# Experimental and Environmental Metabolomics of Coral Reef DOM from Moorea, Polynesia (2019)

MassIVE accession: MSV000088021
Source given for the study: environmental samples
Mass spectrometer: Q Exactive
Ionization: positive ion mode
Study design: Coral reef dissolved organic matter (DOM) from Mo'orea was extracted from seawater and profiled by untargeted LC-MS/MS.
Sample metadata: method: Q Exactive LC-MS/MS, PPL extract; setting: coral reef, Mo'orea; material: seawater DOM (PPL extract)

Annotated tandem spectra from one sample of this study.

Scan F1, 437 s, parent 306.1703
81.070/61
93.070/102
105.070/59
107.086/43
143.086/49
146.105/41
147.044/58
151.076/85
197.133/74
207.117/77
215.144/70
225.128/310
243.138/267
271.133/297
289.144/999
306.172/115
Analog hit: 11a-Hydroxy-4,4,9-trimethyl-9-vinyl-1,2,3,4,9,10,11,11a-octahydrodibenzo[c,e]oxepine-5,7-dione | C=CC1(C)C=C2C(=O)OC(=O)C3=C(CCCC3(C)C)C2(O)CC1 | [M+NH4]+ | delta -28.0313 | -C2H4. So [M+NH4]+ of C17H20O4. The formula is firmer than the structure.
Fragment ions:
  306.172 C17H24NO4+ precursor
  289.144 C17H21O4+ (loss of NH3)
  271.133 C17H19O3+ (loss of H2O + NH3)
  243.138 C16H19O2+ (loss of CH5NO2)
  225.128 C16H17O+ (loss of CH7NO3)
  207.117 C16H15+ (loss of CH9NO4)
  197.133 C15H17+ (loss of C2H7NO4)
  143.086 C11H11+ (loss of C6H13NO4)
  107.086 C8H11+ (loss of C9H13NO4)
  105.070 C8H9+
  93.070 C7H9+

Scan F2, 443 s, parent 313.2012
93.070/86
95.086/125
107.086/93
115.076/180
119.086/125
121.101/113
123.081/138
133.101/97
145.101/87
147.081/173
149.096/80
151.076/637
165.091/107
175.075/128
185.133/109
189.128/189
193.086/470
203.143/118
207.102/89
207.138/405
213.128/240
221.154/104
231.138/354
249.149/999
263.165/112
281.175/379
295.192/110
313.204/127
The ion is C17H29O5+. (p = 0.93).
Fragment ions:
  313.204 C17H29O5+ precursor
  281.175 C16H25O4+ (loss of CH4O)
  263.165 C16H23O3+ (loss of CH6O2)
  249.149 C15H21O3+ (loss of C2H8O2)
  231.138 C15H19O2+ (loss of C2H10O3)
  221.154 C14H21O2+ (loss of C3H8O3)
  213.128 C15H17O+ (loss of C2H12O4)
  207.138 C13H19O2+ (loss of C4H10O3)
  203.143 C14H19O+ (loss of C3H10O4)
  185.133 C14H17+ (loss of C3H12O5)
  165.091 C10H13O2+ (loss of C7H16O3)
  151.076 C9H11O2+ (loss of C8H18O3)
  149.096 C10H13O+ (loss of C7H16O4)
  147.081 C10H11O+ (loss of C7H18O4)
  123.081 C8H11O+ (loss of C9H18O4)
  119.086 C9H11+ (loss of C8H18O5)
  115.076 C6H11O2+ (loss of C11H18O3)
  107.086 C8H11+
  95.086 C7H11+
  93.070 C7H9+

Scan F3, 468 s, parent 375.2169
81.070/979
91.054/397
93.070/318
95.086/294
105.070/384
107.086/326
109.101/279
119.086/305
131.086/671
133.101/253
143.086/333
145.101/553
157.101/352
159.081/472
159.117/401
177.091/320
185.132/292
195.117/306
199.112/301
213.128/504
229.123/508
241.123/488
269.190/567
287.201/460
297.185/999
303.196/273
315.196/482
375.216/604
The ion is C22H31O5+. (p = 1.00).
Fragment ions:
  375.216 C22H31O5+ precursor
  315.196 C20H27O3+ (loss of C2H4O2)
  303.196 C19H27O3+ (loss of C3H4O2)
  297.185 C20H25O2+ (loss of C2H6O3)
  287.201 C19H27O2+ (loss of C3H4O3)
  269.190 C19H25O+ (loss of C3H6O4)
  241.123 C16H17O2+ (loss of C6H14O3)
  229.123 C15H17O2+ (loss of C7H14O3)
  213.128 C15H17O+ (loss of C7H14O4)
  199.112 C14H15O+ (loss of C8H16O4)
  195.117 C15H15+ (loss of C7H16O5)
  185.132 C14H17+ (loss of C8H14O5)
  177.091 C11H13O2+ (loss of C11H18O3)
  159.117 C12H15+
  159.081 C11H11O+
  157.101 C12H13+
  143.086 C11H11+
  131.086 C10H11+
  119.086 C9H11+
  109.101 C8H13+
  107.086 C8H11+
  105.070 C8H9+
  95.086 C7H11+
  93.070 C7H9+
  91.054 C7H7+
  81.070 C6H9+

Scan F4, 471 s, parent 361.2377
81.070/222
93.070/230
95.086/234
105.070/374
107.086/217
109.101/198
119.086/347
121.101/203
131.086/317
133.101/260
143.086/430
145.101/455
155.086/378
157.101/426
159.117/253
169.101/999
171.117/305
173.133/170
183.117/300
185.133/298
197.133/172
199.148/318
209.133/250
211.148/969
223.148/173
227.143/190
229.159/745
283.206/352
The ion is C22H33O4+. (p = 1.00).
Fragment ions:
  283.206 C20H27O+ (loss of C2H6O3)
  229.159 C16H21O+ (loss of C6H12O3)
  227.143 C16H19O+ (loss of C6H14O3)
  211.148 C16H19+ (loss of C6H14O4)
  199.148 C15H19+ (loss of C7H14O4)
  197.133 C15H17+ (loss of C7H16O4)
  185.133 C14H17+ (loss of C8H16O4)
  183.117 C14H15+ (loss of C8H18O4)
  173.133 C13H17+ (loss of C9H16O4)
  171.117 C13H15+ (loss of C9H18O4)
  169.101 C13H13+ (loss of C9H20O4)
  159.117 C12H15+
  157.101 C12H13+
  155.086 C12H11+
  143.086 C11H11+
  131.086 C10H11+
  119.086 C9H11+
  109.101 C8H13+
  107.086 C8H11+
  105.070 C8H9+
  95.086 C7H11+
  93.070 C7H9+
  81.070 C6H9+

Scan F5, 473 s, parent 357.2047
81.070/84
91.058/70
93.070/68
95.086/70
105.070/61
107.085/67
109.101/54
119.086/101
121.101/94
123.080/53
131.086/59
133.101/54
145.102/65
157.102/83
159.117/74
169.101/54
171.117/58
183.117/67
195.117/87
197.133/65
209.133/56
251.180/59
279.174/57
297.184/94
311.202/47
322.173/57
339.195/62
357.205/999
The ion is C20H30NaO4+. Another ion of the same compound would help confirm this. (p = 0.92).
Fragment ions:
  357.205 C20H30NaO4+ precursor
  297.184 C20H25O2+ (loss of H5NaO2)
  279.174 C20H23O+ (loss of H7NaO3)
  251.180 C19H23+ (loss of CH7NaO4)
  197.133 C15H17+ (loss of C5H13NaO4)
  195.117 C15H15+ (loss of C5H15NaO4)
  183.117 C14H15+ (loss of C6H15NaO4)
  171.117 C13H15+ (loss of C7H15NaO4)
  169.101 C13H13+ (loss of C7H17NaO4)
  159.117 C12H15+ (loss of C8H15NaO4)
  157.102 C12H13+
  131.086 C10H11+
  123.080 C8H11O+
  119.086 C9H11+
  109.101 C8H13+
  107.085 C8H11+
  105.070 C8H9+
  95.086 C7H11+
  93.070 C7H9+
  81.070 C6H9+

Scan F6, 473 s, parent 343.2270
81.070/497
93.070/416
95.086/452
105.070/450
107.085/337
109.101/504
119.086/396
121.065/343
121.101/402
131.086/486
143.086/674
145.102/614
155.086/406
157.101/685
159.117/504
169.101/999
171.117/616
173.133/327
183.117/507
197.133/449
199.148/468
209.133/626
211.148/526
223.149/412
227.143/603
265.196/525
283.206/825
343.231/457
The ion is C22H31O3+. (p = 1.00).
Fragment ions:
  343.231 C22H31O3+ precursor
  283.206 C20H27O+ (loss of C2H4O2)
  265.196 C20H25+ (loss of C2H6O3)
  227.143 C16H19O+ (loss of C6H12O2)
  223.149 C17H19+ (loss of C5H12O3)
  211.148 C16H19+ (loss of C6H12O3)
  209.133 C16H17+ (loss of C6H14O3)
  199.148 C15H19+ (loss of C7H12O3)
  197.133 C15H17+ (loss of C7H14O3)
  183.117 C14H15+ (loss of C8H16O3)
  173.133 C13H17+ (loss of C9H14O3)
  171.117 C13H15+ (loss of C9H16O3)
  169.101 C13H13+ (loss of C9H18O3)
  159.117 C12H15+ (loss of C10H16O3)
  157.101 C12H13+ (loss of C10H18O3)
  155.086 C12H11+ (loss of C10H20O3)
  143.086 C11H11+
  131.086 C10H11+
  121.065 C8H9O+
  119.086 C9H11+
  109.101 C8H13+
  107.085 C8H11+
  105.070 C8H9+
  95.086 C7H11+
  93.070 C7H9+
  81.070 C6H9+

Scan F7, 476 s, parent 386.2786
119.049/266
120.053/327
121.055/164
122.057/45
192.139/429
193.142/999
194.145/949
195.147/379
No annotation.

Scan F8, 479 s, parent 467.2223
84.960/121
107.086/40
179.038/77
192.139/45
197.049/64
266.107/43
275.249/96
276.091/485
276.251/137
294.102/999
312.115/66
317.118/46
No annotation.

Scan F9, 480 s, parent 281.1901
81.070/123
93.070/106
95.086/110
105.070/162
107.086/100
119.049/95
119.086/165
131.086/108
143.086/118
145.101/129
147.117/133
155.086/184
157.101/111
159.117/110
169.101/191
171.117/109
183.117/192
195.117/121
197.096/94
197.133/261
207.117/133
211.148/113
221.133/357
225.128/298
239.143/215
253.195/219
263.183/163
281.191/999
The ion is C20H25O+. (p = 1.00).
Fragment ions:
  281.191 C20H25O+ precursor
  253.195 C19H25+ (loss of CO)
  239.143 C17H19O+ (loss of C3H6)
  225.128 C16H17O+ (loss of C4H8)
  221.133 C17H17+ (loss of C3H8O)
  211.148 C16H19+ (loss of C4H6O)
  207.117 C16H15+ (loss of C4H10O)
  197.133 C15H17+ (loss of C5H8O)
  197.096 C14H13O+ (loss of C6H12)
  195.117 C15H15+ (loss of C5H10O)
  183.117 C14H15+ (loss of C6H10O)
  171.117 C13H15+ (loss of C7H10O)
  169.101 C13H13+ (loss of C7H12O)
  159.117 C12H15+ (loss of C8H10O)
  157.101 C12H13+ (loss of C8H12O)
  155.086 C12H11+ (loss of C8H14O)
  147.117 C11H15+ (loss of C9H10O)
  143.086 C11H11+ (loss of C9H14O)
  131.086 C10H11+ (loss of C10H14O)
  119.086 C9H11+ (loss of C11H14O)
  119.049 C8H7O+ (loss of C12H18)
  107.086 C8H11+ (loss of C12H14O)
  105.070 C8H9+ (loss of C12H16O)
  95.086 C7H11+ (loss of C13H14O)
  93.070 C7H9+ (loss of C13H16O)
  81.070 C6H9+

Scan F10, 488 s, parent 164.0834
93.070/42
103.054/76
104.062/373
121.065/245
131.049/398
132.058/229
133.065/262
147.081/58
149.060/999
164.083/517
Precursor ion composition C10H12O2+; no structure assigned.
Fragment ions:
  164.083 C10H12O2+ precursor
  149.060 C9H9O2+ (loss of CH3)
  147.081 C10H11O+ (loss of HO)
  133.065 C9H9O+ (loss of CH3O)
  132.058 C9H8O+•
  131.049 C9H7O+ (loss of CH5O)
  121.065 C8H9O+ (loss of C2H3O)
  104.062 C8H8+•
  103.054 C8H7+ (loss of C2H5O2)
  93.070 C7H9+ (loss of C3H3O2)

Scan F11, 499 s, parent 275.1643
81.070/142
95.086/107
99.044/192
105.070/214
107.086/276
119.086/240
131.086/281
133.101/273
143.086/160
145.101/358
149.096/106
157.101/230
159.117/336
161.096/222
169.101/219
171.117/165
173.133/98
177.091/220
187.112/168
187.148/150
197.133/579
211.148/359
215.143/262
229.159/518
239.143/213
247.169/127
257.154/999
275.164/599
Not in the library, but it fragments like parthenolide (C=C1C(=O)OC2C1CCC(C)=CCCC1(C)OC21) offset by +26.0157 = +C2H2. That gives C17H22O3 ([M+H]+). Suggests C2H2 more (two carbons and a double bond). The formula is firmer than the structure.
Fragment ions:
  275.164 C17H23O3+ precursor
  257.154 C17H21O2+ (loss of H2O)
  239.143 C17H19O+ (loss of 2 H2O)
  229.159 C16H21O+ (loss of CH2O2)
  215.143 C15H19O+ (loss of C2H4O2)
  211.148 C16H19+ (loss of CH2O2 + H2O)
  197.133 C15H17+ (loss of C2H6O3)
  187.148 C14H19+ (loss of C3H4O3)
  187.112 C13H15O+ (loss of C4H8O2)
  177.091 C11H13O2+ (loss of C6H10O)
  173.133 C13H17+ (loss of C4H6O3)
  171.117 C13H15+ (loss of C4H8O3)
  169.101 C13H13+ (loss of C4H10O3)
  161.096 C11H13O+ (loss of C6H10O2)
  159.117 C12H15+ (loss of C5H8O3)
  157.101 C12H13+ (loss of C5H10O3)
  149.096 C10H13O+ (loss of C7H10O2)
  143.086 C11H11+ (loss of C6H12O3)
  131.086 C10H11+ (loss of C7H12O3)
  119.086 C9H11+ (loss of C8H12O3)
  107.086 C8H11+ (loss of C9H12O3)
  105.070 C8H9+ (loss of C9H14O3)
  95.086 C7H11+ (loss of C10H12O3)
  81.070 C6H9+ (loss of C11H14O3)

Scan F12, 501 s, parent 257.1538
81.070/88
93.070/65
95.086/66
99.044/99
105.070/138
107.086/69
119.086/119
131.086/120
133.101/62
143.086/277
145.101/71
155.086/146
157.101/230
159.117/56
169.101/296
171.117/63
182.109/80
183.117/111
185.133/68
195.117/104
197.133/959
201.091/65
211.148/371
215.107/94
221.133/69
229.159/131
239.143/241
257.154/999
The ion is C17H21O2+. (p = 1.00) May be an in-source fragment of F11.
Fragment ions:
  257.154 C17H21O2+ precursor
  239.143 C17H19O+ (loss of H2O)
  229.159 C16H21O+ (loss of CO)
  221.133 C17H17+ (loss of 2 H2O)
  215.107 C14H15O2+ (loss of C3H6)
  211.148 C16H19+ (loss of CH2O2)
  201.091 C13H13O2+ (loss of C4H8)
  197.133 C15H17+ (loss of C2H4O2)
  195.117 C15H15+ (loss of C2H6O2)
  185.133 C14H17+ (loss of C3H4O2)
  183.117 C14H15+ (loss of C3H6O2)
  171.117 C13H15+ (loss of C4H6O2)
  169.101 C13H13+ (loss of C4H8O2)
  159.117 C12H15+ (loss of C5H6O2)
  157.101 C12H13+ (loss of C5H8O2)
  155.086 C12H11+ (loss of C5H10O2)
  143.086 C11H11+ (loss of C6H10O2)
  131.086 C10H11+ (loss of C7H10O2)
  119.086 C9H11+ (loss of C8H10O2)
  107.086 C8H11+ (loss of C9H10O2)
  105.070 C8H9+ (loss of C9H12O2)
  99.044 C5H7O2+ (loss of C12H14)
  95.086 C7H11+ (loss of C10H10O2)
  93.070 C7H9+ (loss of C10H12O2)
  81.070 C6H9+ (loss of C11H12O2)

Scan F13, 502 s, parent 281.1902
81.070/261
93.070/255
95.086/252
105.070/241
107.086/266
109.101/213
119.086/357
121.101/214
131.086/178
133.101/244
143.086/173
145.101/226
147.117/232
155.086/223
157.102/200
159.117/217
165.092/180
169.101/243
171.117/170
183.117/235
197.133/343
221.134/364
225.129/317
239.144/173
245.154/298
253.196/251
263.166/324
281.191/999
The ion is C20H25O+. (p = 1.00).
Fragment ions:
  281.191 C20H25O+ precursor
  253.196 C19H25+ (loss of CO)
  239.144 C17H19O+ (loss of C3H6)
  225.129 C16H17O+ (loss of C4H8)
  221.134 C17H17+ (loss of C3H8O)
  197.133 C15H17+ (loss of C5H8O)
  183.117 C14H15+ (loss of C6H10O)
  171.117 C13H15+ (loss of C7H10O)
  169.101 C13H13+ (loss of C7H12O)
  159.117 C12H15+ (loss of C8H10O)
  157.102 C12H13+ (loss of C8H12O)
  155.086 C12H11+ (loss of C8H14O)
  147.117 C11H15+ (loss of C9H10O)
  143.086 C11H11+ (loss of C9H14O)
  131.086 C10H11+ (loss of C10H14O)
  119.086 C9H11+ (loss of C11H14O)
  109.101 C8H13+ (loss of C12H12O)
  107.086 C8H11+ (loss of C12H14O)
  105.070 C8H9+ (loss of C12H16O)
  95.086 C7H11+ (loss of C13H14O)
  93.070 C7H9+ (loss of C13H16O)
  81.070 C6H9+

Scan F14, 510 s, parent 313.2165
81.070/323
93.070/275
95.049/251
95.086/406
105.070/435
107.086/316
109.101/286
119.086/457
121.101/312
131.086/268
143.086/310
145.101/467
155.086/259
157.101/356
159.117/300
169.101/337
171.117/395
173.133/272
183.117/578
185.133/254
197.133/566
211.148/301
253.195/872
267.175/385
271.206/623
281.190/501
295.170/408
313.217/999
The ion is C21H29O2+. (p = 1.00).
Fragment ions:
  313.217 C21H29O2+ precursor
  281.190 C20H25O+ (loss of CH4O)
  271.206 C19H27O+ (loss of C2H2O)
  267.175 C19H23O+ (loss of C2H6O)
  253.195 C19H25+ (loss of C2H4O2)
  211.148 C16H19+ (loss of C5H10O2)
  197.133 C15H17+ (loss of C6H12O2)
  185.133 C14H17+ (loss of C7H12O2)
  183.117 C14H15+ (loss of C7H14O2)
  173.133 C13H17+ (loss of C8H12O2)
  171.117 C13H15+ (loss of C8H14O2)
  169.101 C13H13+ (loss of C8H16O2)
  159.117 C12H15+ (loss of C9H14O2)
  157.101 C12H13+ (loss of C9H16O2)
  155.086 C12H11+ (loss of C9H18O2)
  143.086 C11H11+ (loss of C10H18O2)
  131.086 C10H11+ (loss of C11H18O2)
  119.086 C9H11+ (loss of C12H18O2)
  109.101 C8H13+
  107.086 C8H11+
  105.070 C8H9+
  95.086 C7H11+
  95.049 C6H7O+
  93.070 C7H9+
  81.070 C6H9+

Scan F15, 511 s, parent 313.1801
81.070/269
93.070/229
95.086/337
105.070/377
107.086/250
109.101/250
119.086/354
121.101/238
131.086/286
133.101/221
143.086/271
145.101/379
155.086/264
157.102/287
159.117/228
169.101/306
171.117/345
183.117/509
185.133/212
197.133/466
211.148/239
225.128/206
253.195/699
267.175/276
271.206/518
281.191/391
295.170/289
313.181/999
The ion is C20H25O3+. (p = 1.00).
Fragment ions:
  313.181 C20H25O3+ precursor
  295.170 C20H23O2+ (loss of H2O)
  267.175 C19H23O+ (loss of CH2O2)
  225.128 C16H17O+ (loss of C4H8O2)
  211.148 C16H19+ (loss of C4H6O3)
  197.133 C15H17+ (loss of C5H8O3)
  185.133 C14H17+ (loss of C6H8O3)
  183.117 C14H15+ (loss of C6H10O3)
  171.117 C13H15+ (loss of C7H10O3)
  169.101 C13H13+ (loss of C7H12O3)
  159.117 C12H15+ (loss of C8H10O3)
  157.102 C12H13+ (loss of C8H12O3)
  155.086 C12H11+ (loss of C8H14O3)
  143.086 C11H11+ (loss of C9H14O3)
  131.086 C10H11+ (loss of C10H14O3)
  119.086 C9H11+ (loss of C11H14O3)
  109.101 C8H13+
  107.086 C8H11+
  105.070 C8H9+
  95.086 C7H11+
  93.070 C7H9+
  81.070 C6H9+

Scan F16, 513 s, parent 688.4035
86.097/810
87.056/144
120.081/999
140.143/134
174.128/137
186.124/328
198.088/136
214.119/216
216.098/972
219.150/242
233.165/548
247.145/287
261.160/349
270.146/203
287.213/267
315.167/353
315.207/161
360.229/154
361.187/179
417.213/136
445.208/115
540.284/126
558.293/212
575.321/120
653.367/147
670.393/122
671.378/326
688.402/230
Ion C34H54N7O8+, likely [M+H]+ of C34H53N7O8; structure open. Likely class: Carboxylic acids and derivatives. (p = 1.00).
Fragment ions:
  688.402 C34H54N7O8+ precursor
  671.378 C34H51N6O8+ (loss of NH3)
  670.393 C34H52N7O7+ (loss of H2O)
  653.367 C34H49N6O7+ (loss of H2O + NH3)
  558.293 C28H40N5O7+ (loss of C6H14N2O)
  445.208 C22H29N4O6+
  417.213 C21H29N4O5+
  361.187 C18H25N4O4+
  360.229 C20H30N3O3+
  315.207 C19H27N2O2+
  315.167 C13H23N4O5+
  287.213 C18H27N2O+
  261.160 C15H21N2O2+
  247.145 C14H19N2O2+
  233.165 C14H21N2O+
  219.150 C13H19N2O+
  216.098 C8H14N3O4+
  214.119 C9H16N3O3+
  198.088 C8H12N3O3+
  186.124 C8H16N3O2+
  174.128 C12H16N+
  140.143 C9H18N+
  120.081 C8H10N+
  87.056 C3H7N2O+
  86.097 C5H12N+

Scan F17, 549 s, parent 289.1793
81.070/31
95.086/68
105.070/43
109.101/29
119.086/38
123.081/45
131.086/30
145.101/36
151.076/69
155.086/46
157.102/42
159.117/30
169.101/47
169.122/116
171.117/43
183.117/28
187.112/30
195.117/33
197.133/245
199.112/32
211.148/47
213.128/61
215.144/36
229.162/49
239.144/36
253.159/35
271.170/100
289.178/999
Not annotated.

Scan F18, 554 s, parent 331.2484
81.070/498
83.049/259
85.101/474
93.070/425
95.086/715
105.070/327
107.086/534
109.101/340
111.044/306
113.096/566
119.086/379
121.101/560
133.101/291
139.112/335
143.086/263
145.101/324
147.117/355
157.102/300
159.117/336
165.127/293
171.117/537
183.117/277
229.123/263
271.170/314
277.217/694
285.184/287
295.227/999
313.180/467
Ion C18H35O5+, likely [M+H]+ of C18H34O5; structure open. (p = 0.93).
Fragment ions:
  295.227 C18H31O3+ (loss of 2 H2O)
  277.217 C18H29O2+ (loss of 3 H2O)
  171.117 C13H15+ (loss of C5H20O5)
  165.127 C11H17O+ (loss of C7H18O4)
  159.117 C12H15+ (loss of C6H20O5)
  157.102 C12H13+ (loss of C6H22O5)
  147.117 C11H15+ (loss of C7H20O5)
  143.086 C11H11+ (loss of C7H24O5)
  139.112 C9H15O+ (loss of C9H20O4)
  119.086 C9H11+
  113.096 C7H13O+
  111.044 C6H7O2+
  109.101 C8H13+
  107.086 C8H11+
  105.070 C8H9+
  95.086 C7H11+
  93.070 C7H9+
  85.101 C6H13+
  83.049 C5H7O+
  81.070 C6H9+

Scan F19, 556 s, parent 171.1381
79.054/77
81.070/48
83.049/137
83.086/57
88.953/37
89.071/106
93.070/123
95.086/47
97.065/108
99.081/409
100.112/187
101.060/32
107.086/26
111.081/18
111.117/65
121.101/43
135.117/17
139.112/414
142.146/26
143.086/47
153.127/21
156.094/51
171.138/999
Ion C10H19O2+, likely [M+H]+ of C10H18O2; structure open. (p = 0.96).
Fragment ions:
  171.138 C10H19O2+ precursor
  153.127 C10H17O+ (loss of H2O)
  139.112 C9H15O+ (loss of CH4O)
  135.117 C10H15+ (loss of 2 H2O)
  111.117 C8H15+ (loss of C2H4O2)
  111.081 C7H11O+ (loss of C3H8O)
  107.086 C8H11+ (loss of C2H8O2)
  101.060 C5H9O2+ (loss of C5H10)
  99.081 C6H11O+ (loss of C4H8O)
  97.065 C6H9O+ (loss of C4H10O)
  95.086 C7H11+ (loss of C3H8O2)
  93.070 C7H9+ (loss of C3H10O2)
  83.086 C6H11+ (loss of C4H8O2)
  83.049 C5H7O+ (loss of C5H12O)
  81.070 C6H9+ (loss of C4H10O2)
  79.054 C6H7+ (loss of C4H12O2)

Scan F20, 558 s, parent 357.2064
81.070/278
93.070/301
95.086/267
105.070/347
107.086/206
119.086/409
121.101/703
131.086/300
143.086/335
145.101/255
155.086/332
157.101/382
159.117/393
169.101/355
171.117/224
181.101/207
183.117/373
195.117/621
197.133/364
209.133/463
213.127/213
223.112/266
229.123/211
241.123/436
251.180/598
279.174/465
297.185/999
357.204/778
The ion is C22H29O4+. (p = 1.00).
Fragment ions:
  357.204 C22H29O4+ precursor
  297.185 C20H25O2+ (loss of C2H4O2)
  279.174 C20H23O+ (loss of C2H6O3)
  251.180 C19H23+ (loss of C3H6O4)
  241.123 C16H17O2+ (loss of C6H12O2)
  229.123 C15H17O2+ (loss of C7H12O2)
  223.112 C16H15O+ (loss of C6H14O3)
  213.127 C15H17O+ (loss of C7H12O3)
  209.133 C16H17+ (loss of C6H12O4)
  197.133 C15H17+ (loss of C7H12O4)
  195.117 C15H15+ (loss of C7H14O4)
  183.117 C14H15+ (loss of C8H14O4)
  181.101 C14H13+ (loss of C8H16O4)
  171.117 C13H15+ (loss of C9H14O4)
  169.101 C13H13+ (loss of C9H16O4)
  159.117 C12H15+ (loss of C10H14O4)
  157.101 C12H13+
  155.086 C12H11+
  143.086 C11H11+
  131.086 C10H11+
  119.086 C9H11+
  107.086 C8H11+
  105.070 C8H9+
  95.086 C7H11+
  93.070 C7H9+
  81.070 C6H9+

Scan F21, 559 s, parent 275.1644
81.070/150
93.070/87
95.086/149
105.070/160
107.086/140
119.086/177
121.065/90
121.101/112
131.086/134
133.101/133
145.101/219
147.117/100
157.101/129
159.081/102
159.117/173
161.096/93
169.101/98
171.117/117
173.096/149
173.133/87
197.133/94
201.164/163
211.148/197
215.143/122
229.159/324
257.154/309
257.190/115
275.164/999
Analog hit: parthenolide | C=C1C(=O)OC2C1CCC(C)=CCCC1(C)OC21 | [M+H]+ | delta +26.0157 | +C2H2. Ion C17H23O3+, neutral C17H22O3. Most simply C2H2 more (two carbons and a double bond), position undetermined. The link is tentative.
Fragment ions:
  275.164 C17H23O3+ precursor
  257.154 C17H21O2+ (loss of H2O)
  229.159 C16H21O+ (loss of CH2O2)
  215.143 C15H19O+ (loss of C2H4O2)
  211.148 C16H19+ (loss of CH2O2 + H2O)
  201.164 C15H21+ (loss of C2H2O3)
  197.133 C15H17+ (loss of C2H6O3)
  173.133 C13H17+ (loss of C4H6O3)
  173.096 C12H13O+ (loss of C5H10O2)
  171.117 C13H15+ (loss of C4H8O3)
  169.101 C13H13+ (loss of C4H10O3)
  161.096 C11H13O+ (loss of C6H10O2)
  159.117 C12H15+ (loss of C5H8O3)
  159.081 C11H11O+ (loss of C6H12O2)
  157.101 C12H13+ (loss of C5H10O3)
  147.117 C11H15+ (loss of C6H8O3)
  131.086 C10H11+ (loss of C7H12O3)
  121.065 C8H9O+ (loss of C9H14O2)
  119.086 C9H11+ (loss of C8H12O3)
  107.086 C8H11+ (loss of C9H12O3)
  105.070 C8H9+ (loss of C9H14O3)
  95.086 C7H11+ (loss of C10H12O3)
  93.070 C7H9+ (loss of C10H14O3)
  81.070 C6H9+ (loss of C11H14O3)

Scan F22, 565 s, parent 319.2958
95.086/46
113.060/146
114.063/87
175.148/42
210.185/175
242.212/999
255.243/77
The ion is C17H39N2O3+. Another ion of the same compound would help confirm this. (p = 0.92).
Fragment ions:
  255.243 C15H31N2O+ (loss of C2H8O2)
  242.212 C14H28NO2+ (loss of C3H11NO)
  175.148 C13H19+ (loss of C4H20N2O3)
  113.060 C6H9O2+
  95.086 C7H11+
